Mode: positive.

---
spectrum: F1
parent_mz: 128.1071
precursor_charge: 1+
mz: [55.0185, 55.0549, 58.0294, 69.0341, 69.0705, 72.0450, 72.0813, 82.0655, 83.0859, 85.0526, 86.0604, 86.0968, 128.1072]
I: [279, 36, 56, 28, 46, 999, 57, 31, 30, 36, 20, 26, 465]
annotation: ["C3H3O+ loss of C4H11N", null, "C2H4NO+ loss of C5H10", null, "C5H9+ loss of C2H5NO", "C3H6NO+ loss of C4H8", "C4H10N+ loss of C3H4O", null, null, null, null, null, "C7H14NO+ (precursor)"]
Interpretation: Composition C7H14NO+; not identified further. Estimated probability 1.00. tR 2.4 min.

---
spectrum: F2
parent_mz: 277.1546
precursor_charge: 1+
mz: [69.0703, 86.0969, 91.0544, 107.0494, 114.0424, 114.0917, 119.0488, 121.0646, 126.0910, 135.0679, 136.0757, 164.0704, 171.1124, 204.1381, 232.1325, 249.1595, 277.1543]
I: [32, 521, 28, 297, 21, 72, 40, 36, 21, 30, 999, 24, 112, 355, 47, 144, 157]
annotation: ["C5H9+", "C5H12N+", "C7H7+", "C7H7O+", null, "C6H12NO+", "C8H7O+", "C8H9O+", "C7H12NO+", null, "C8H10NO+", "C9H10NO2+", "C8H15N2O2+", "C13H18NO+ loss of C2H3NO2", null, "C14H21N2O2+ loss of CO", "C15H21N2O3+ (precursor)"]
Interpretation: Neutral formula C15H20N2O3 ([M+H]+); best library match Cyclo(Tyr-Leu), SMILES O=C1NC(CC(C)C)C(=O)NC1Cc1ccc(O)cc1. Stereochemistry is not determined. tR 2.1 min.

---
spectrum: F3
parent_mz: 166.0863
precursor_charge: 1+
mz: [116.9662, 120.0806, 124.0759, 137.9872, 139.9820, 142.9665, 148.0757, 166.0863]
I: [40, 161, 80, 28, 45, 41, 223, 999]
annotation: [null, "C8H10N+ loss of CH2O2", "C7H10NO+ loss of C2H2O", null, null, null, "C9H10NO+ loss of H2O", "C9H12NO2+ (precursor)"]
Interpretation: Composition C9H12NO2+; not identified further. Estimated probability 1.00. tR 1.5 min.

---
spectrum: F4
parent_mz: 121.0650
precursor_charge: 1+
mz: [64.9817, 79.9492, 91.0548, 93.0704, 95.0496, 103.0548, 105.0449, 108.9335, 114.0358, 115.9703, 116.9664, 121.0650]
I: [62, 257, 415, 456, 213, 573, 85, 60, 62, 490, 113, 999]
annotation: [null, null, "C7H7+ loss of CH2O", "C7H9+ loss of CO", "C6H7O+ loss of C2H2", "C8H7+ loss of H2O", null, null, null, null, null, "C8H9O+ (precursor)"]
Interpretation: Composition C8H9O+; not identified further. Estimated probability 1.00. tR 1.6 min.

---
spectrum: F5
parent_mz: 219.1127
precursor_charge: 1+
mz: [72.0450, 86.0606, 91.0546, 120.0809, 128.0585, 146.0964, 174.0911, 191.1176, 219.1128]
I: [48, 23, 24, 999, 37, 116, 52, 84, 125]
annotation: ["C3H6NO+", null, null, "C8H10N+ loss of C4H5NO2", null, "C10H12N+ loss of C2H3NO2", "C11H12NO+ loss of CH3NO", "C11H15N2O+ loss of CO", "C12H15N2O2+ (precursor)"]
Interpretation: Composition C12H15N2O2+; not identified further. Likely class: Carboxylic acids and derivatives. Estimated probability 1.00. tR 1.6 min.
Ranked candidates for C12H14N2O2 [M+H]+: Cyclo(L-Phe-Ala), CC1NC(=O)C(Cc2ccccc2)NC1=O, p=0.46; not listed, p=0.54

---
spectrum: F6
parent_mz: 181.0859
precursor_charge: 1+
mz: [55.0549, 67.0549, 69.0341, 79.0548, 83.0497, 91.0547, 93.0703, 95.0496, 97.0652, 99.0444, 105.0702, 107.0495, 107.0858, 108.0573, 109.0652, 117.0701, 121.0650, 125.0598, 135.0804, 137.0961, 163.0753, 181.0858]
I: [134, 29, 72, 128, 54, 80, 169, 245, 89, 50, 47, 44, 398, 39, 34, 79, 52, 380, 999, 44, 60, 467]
annotation: ["C4H7+", null, "C4H5O+", "C6H7+", "C5H7O+ loss of C5H6O2", "C7H7+ loss of C3H6O3", "C7H9+ loss of C3H4O3", "C6H7O+ loss of C4H6O2", "C6H9O+ loss of C4H4O2", "C5H7O2+ loss of C5H6O", "C8H9+ loss of C2H4O3", "C7H7O+ loss of C3H6O2", "C8H11+ loss of C2H2O3", null, null, "C9H9+ loss of CH2O2 + H2O", "C8H9O+ loss of C2H4O2", "C7H9O2+ loss of C3H4O", "C9H11O+ loss of CH2O2", "C9H13O+ loss of CO2", "C10H11O2+ loss of H2O", "C10H13O3+ (precursor)"]
Interpretation: Composition C10H13O3+; not identified further. Estimated probability 1.00. tR 1.7 min.

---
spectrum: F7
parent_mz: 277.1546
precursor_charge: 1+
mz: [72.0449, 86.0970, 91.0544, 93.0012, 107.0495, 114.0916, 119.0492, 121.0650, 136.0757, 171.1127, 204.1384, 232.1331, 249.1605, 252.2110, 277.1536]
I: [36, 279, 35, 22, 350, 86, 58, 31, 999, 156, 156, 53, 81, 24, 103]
annotation: ["C3H6NO+", "C5H12N+", "C7H7+", null, "C7H7O+", "C6H12NO+", "C8H7O+", "C8H9O+", "C8H10NO+", "C8H15N2O2+", "C13H18NO+ loss of C2H3NO2", "C14H18NO2+ loss of CH3NO", "C14H21N2O2+ loss of CO", null, "C15H21N2O3+ (precursor)"]
Interpretation: Neutral formula C15H20N2O3 ([M+H]+); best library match Cyclo(Tyr-Leu), SMILES CC(C)CC1NC(=O)C(Cc2ccc(O)cc2)NC1=O. Isomers are not excluded. tR 1.7 min.

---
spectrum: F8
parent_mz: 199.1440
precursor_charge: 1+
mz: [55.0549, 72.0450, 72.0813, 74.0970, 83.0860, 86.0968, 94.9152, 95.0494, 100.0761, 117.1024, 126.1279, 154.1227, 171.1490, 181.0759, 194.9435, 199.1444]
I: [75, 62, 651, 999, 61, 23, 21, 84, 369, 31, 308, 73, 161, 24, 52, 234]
annotation: ["C4H7+", "C3H6NO+", "C4H10N+", "C4H12N+", "C6H11+", null, null, "C6H7O+", "C5H10NO+ loss of C5H9NO", null, "C8H16N+ loss of C2H3NO2", "C9H16NO+ loss of CH3NO", "C9H19N2O+ loss of CO", null, null, "C10H19N2O2+ (precursor)"]
Interpretation: Composition C10H19N2O2+; not identified further. Estimated probability 1.00. tR 1.8 min.

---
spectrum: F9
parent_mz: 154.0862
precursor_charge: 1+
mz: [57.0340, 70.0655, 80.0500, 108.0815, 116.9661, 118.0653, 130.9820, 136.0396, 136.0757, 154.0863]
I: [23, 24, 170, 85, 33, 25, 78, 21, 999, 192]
annotation: [null, null, "C5H6N+ loss of C3H6O2", "C7H10N+ loss of CH2O2", null, null, null, null, "C8H10NO+ loss of H2O", "C8H12NO2+ (precursor)"]
Interpretation: C8H12NO2+; most likely C8H11NO2 as [M+H]+. No structure assigned. Estimated probability 0.82. tR 1.9 min.
Ranked candidates for C8H11NO2 [M+H]+: 1-[5-(hydroxymethyl)-1H-pyrrol-2-yl]propan-1-one, CCC(=O)c1ccc(CO)[nH]1, p=0.07; 4-(1H-pyrrol-2-yl)butanoic acid, O=C(O)CCCc1ccc[nH]1, p=0.04; not listed, p=0.89

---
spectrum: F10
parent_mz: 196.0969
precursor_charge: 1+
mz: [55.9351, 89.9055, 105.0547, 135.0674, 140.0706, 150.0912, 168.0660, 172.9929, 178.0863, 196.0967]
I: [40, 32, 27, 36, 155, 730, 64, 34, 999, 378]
annotation: [null, null, null, null, "C7H10NO2+ loss of C3H4O", "C9H12NO+ loss of CH2O2", "C8H10NO3+ loss of C2H4", null, "C10H12NO2+ loss of H2O", "C10H14NO3+ (precursor)"]
Interpretation: Composition C10H14NO3+; not identified further. Estimated probability 1.00. tR 2.2 min.

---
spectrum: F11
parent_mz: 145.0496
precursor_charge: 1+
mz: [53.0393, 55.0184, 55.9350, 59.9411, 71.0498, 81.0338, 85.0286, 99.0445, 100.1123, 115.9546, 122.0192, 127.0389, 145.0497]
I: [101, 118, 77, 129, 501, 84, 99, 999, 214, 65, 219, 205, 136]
annotation: ["C4H5+ loss of C2H4O4", "C3H3O+ loss of C3H6O3", null, null, "C4H7O+ loss of C2H2O3", "C5H5O+ loss of CH2O2 + H2O", "C4H5O2+ loss of C2H4O2", "C5H7O2+ loss of CH2O2", null, null, null, "C6H7O3+ loss of H2O", "C6H9O4+ (precursor)"]
Interpretation: Composition C6H9O4+; not identified further. May be an in-source fragment. Estimated probability 1.00. tR 1.1 min.

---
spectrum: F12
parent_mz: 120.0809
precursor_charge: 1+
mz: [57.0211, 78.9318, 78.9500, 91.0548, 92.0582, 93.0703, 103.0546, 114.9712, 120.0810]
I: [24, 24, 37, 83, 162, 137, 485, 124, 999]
annotation: [null, null, null, "C7H7+ loss of CH3N", null, "C7H9+ loss of HCN", "C8H7+ loss of NH3", null, "C8H10N+ (precursor)"]
Interpretation: Composition C8H10N+; not identified further. Estimated probability 1.00. tR 2.3 min.

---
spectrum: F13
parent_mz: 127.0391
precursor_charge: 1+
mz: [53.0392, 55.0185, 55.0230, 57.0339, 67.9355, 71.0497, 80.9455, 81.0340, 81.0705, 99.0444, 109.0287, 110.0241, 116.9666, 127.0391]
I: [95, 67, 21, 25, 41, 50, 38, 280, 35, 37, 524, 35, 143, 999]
annotation: ["C4H5+ loss of C2H2O3", "C3H3O+ loss of C3H4O2", null, "C3H5O+ loss of C3H2O2", null, "C4H7O+ loss of C2O2", null, "C5H5O+ loss of CH2O2", null, "C5H7O2+ loss of CO", "C6H5O2+ loss of H2O", null, null, "C6H7O3+ (precursor)"]
Interpretation: Composition C6H7O3+; not identified further. Estimated probability 1.00. tR 1.1 min.

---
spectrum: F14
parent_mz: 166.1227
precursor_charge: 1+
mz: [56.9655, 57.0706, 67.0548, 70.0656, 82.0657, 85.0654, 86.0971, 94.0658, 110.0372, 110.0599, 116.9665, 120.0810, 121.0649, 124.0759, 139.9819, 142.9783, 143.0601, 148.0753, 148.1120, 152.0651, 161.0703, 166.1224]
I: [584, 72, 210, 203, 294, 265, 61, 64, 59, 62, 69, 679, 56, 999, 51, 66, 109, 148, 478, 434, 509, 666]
annotation: [null, "C4H9+", "C5H7+ loss of C5H9NO", "C4H8N+ loss of C6H8O", "C5H8N+ loss of C5H8O", "C5H9O+ loss of C5H7N", "C5H12N+ loss of C5H4O", "C6H8N+ loss of C4H8O", null, "C6H8NO+ loss of C4H8", null, "C8H10N+ loss of C2H6O", "C8H9O+ loss of C2H7N", "C7H10NO+ loss of C3H6", null, null, null, null, "C10H14N+ loss of H2O", null, null, "C10H16NO+ (precursor)"]
Interpretation: Composition C10H16NO+; not identified further. Estimated probability 1.00. tR 2.0 min.

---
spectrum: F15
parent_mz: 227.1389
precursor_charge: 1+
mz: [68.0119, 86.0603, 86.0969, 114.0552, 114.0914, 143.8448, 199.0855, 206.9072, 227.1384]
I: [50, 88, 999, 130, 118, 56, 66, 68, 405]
annotation: [null, "C4H8NO+", "C5H12N+", "C5H8NO2+", "C6H12NO+", null, null, null, "C11H19N2O3+ (precursor)"]
Interpretation: C11H19N2O3+; most likely C11H18N2O3 as [M+H]+. No structure assigned. Likely class: Carboxylic acids and derivatives. Estimated probability 0.94. tR 1.7 min.
Ranked candidates for C11H18N2O3 [M+H]+: CC(C)CC1NC(=O)C2C(O)CCN2C1=O, p=0.10; CC(C)CC1N=C(O)C2CCC(O)N2C1=O, p=0.09; cyclo(L-Leu-L-4-Hyp), CC(C)CC1NC(=O)C2CC(O)CN2C1=O, p=0.04; not listed, p=0.77

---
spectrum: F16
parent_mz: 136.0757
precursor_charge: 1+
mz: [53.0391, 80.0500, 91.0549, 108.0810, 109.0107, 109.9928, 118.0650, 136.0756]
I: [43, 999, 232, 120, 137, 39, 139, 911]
annotation: ["C4H5+ loss of C4H5NO", "C5H6N+ loss of C3H4O", "C7H7+ loss of CH3NO", "C7H10N+ loss of CO", null, null, "C8H8N+ loss of H2O", "C8H10NO+ (precursor)"]
Interpretation: Composition C8H10NO+; not identified further. Estimated probability 1.00. tR 1.8 min.

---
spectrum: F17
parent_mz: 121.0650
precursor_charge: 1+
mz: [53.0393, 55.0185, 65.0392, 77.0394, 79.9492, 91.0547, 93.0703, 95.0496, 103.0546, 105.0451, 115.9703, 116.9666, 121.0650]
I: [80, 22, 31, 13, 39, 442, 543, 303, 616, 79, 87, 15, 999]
annotation: ["C4H5+ loss of C4H4O", null, "C5H5+ loss of C3H4O", null, null, "C7H7+ loss of CH2O", "C7H9+ loss of CO", "C6H7O+ loss of C2H2", "C8H7+ loss of H2O", null, null, null, "C8H9O+ (precursor)"]
Interpretation: Composition C8H9O+; not identified further. Estimated probability 1.00. tR 0.9 min.

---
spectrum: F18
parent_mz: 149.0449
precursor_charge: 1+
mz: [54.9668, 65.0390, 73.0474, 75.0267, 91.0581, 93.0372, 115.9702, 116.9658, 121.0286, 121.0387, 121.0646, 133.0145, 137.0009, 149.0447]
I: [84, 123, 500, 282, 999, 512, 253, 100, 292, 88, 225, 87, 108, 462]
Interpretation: No confident match or formula. tR 1.6 min.

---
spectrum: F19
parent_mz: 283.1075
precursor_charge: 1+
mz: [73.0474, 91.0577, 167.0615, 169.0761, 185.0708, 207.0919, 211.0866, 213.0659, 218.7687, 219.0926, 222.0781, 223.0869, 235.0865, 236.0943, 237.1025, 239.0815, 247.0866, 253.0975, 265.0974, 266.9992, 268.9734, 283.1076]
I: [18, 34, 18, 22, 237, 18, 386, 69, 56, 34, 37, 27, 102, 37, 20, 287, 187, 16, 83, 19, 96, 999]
annotation: [null, null, "C11H7N2+", "C11H9N2+", "C11H9N2O+ loss of C5H6O2", "C14H11N2+ loss of C2H4O3", "C13H11N2O+ loss of C3H4O2", "C12H9N2O2+ loss of C4H6O", null, "C15H11N2+ loss of CH2O2 + H2O", null, "C14H11N2O+ loss of C2H4O2", "C15H11N2O+ loss of CH4O2", null, "C15H13N2O+ loss of CH2O2", "C14H11N2O2+ loss of C2H4O", "C16H11N2O+ loss of 2 H2O", "C15H13N2O2+ loss of CH2O", "C16H13N2O2+ loss of H2O", null, null, "C16H15N2O3+ (precursor)"]
Interpretation: Composition C16H15N2O3+; not identified further. Estimated probability 1.00. tR 1.7 min.

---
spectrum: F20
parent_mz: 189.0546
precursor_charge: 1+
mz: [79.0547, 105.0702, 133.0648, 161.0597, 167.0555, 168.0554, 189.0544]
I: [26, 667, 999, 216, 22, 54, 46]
annotation: [null, "C8H9+ loss of C3O3", "C9H9O+ loss of C2O2", "C10H9O2+ loss of CO", null, null, "C11H9O3+ (precursor)"]
Interpretation: Composition C11H9O3+; not identified further. Estimated probability 1.00. tR 2.1 min.

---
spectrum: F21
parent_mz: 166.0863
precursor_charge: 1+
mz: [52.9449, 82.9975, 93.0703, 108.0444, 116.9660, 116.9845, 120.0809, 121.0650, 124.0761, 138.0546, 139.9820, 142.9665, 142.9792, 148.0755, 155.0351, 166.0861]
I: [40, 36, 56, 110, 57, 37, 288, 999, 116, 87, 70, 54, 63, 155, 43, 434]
annotation: [null, null, "C7H9+ loss of C2H3NO2", "C6H6NO+ loss of C3H6O", null, null, "C8H10N+ loss of CH2O2", "C8H9O+ loss of CH3NO", "C7H10NO+ loss of C2H2O", "C7H8NO2+ loss of C2H4", null, null, null, "C9H10NO+ loss of H2O", null, "C9H12NO2+ (precursor)"]
Interpretation: Composition C9H12NO2+; not identified further. Estimated probability 1.00. tR 1.0 min.

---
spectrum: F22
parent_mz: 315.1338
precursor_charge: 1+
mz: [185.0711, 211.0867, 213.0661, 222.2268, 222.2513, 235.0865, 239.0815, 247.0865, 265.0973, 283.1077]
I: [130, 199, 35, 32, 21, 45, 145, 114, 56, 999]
annotation: ["C11H9N2O+", "C13H11N2O+", null, null, null, "C15H11N2O+ loss of C2H8O3", "C14H11N2O2+ loss of C3H8O2", "C16H11N2O+ loss of CH8O3", "C16H13N2O2+ loss of CH6O2", "C16H15N2O3+ loss of CH4O"]
Interpretation: C17H19N2O4+; most likely C17H18N2O4 as [M+H]+. No structure assigned. Likely class: Harmala alkaloids. Estimated probability 0.99. tR 2.0 min.
Ranked candidates for C17H18N2O4 [M+H]+: COC(CC(=O)c1nccc2c1[nH]c1ccccc12)C(O)CO (in silico), p=0.18; not listed, p=0.82

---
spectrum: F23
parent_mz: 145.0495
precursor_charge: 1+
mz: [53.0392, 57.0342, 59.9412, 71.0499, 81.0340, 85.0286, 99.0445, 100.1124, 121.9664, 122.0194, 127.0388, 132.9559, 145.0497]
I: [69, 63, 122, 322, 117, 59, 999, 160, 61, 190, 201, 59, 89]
annotation: ["C4H5+ loss of C2H4O4", "C3H5O+ loss of C3H4O3", null, "C4H7O+ loss of C2H2O3", "C5H5O+ loss of CH2O2 + H2O", "C4H5O2+ loss of C2H4O2", "C5H7O2+ loss of CH2O2", null, null, null, "C6H7O3+ loss of H2O", null, "C6H9O4+ (precursor)"]
Interpretation: Composition C6H9O4+; not identified further. May be an in-source fragment. Estimated probability 1.00. tR 1.5 min.

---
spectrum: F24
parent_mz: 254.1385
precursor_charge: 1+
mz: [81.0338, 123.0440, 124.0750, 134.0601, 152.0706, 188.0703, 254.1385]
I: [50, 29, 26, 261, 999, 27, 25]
annotation: ["C5H5O+", null, null, "C8H8NO+", "C8H10NO2+", null, "C13H20NO4+ (precursor)"]
Interpretation: Ion formula probably C13H20NO4+. Estimated probability 0.73. tR 1.7 min.

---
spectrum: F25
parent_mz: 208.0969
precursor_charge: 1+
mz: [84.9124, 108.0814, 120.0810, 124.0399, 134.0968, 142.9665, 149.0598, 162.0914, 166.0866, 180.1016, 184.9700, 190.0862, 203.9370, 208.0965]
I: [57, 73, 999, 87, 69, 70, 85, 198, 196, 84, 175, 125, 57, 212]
annotation: [null, "C7H10N+", "C8H10N+ loss of C3H4O3", "C6H6NO2+ loss of C5H8O", "C9H12N+ loss of C2H2O3", null, "C9H9O2+ loss of C2H5NO", "C10H12NO+ loss of CH2O2", "C9H12NO2+ loss of C2H2O", "C10H14NO2+ loss of CO", null, "C11H12NO2+ loss of H2O", null, "C11H14NO3+ (precursor)"]
Interpretation: C11H14NO3+; most likely C11H13NO3 as [M+H]+. No structure assigned. Likely class: Carboxylic acids and derivatives. Estimated probability 0.93. tR 2.0 min.
Ranked candidates for C11H13NO3 [M+H]+: N-acetylphenylalanine, CC(=O)NC(Cc1ccccc1)C(=O)O, p=0.34; not listed, p=0.66

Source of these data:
Listed for the study as a whole: Botrytis cinerea, Bacillus subtilis
MS platform: Q Exactive HF
Preparation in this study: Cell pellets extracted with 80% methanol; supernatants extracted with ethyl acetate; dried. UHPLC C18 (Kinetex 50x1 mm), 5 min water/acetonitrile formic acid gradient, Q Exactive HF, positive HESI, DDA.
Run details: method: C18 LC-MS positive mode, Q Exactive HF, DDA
Project: Botrytis-Bacillus - Interaction
Accession: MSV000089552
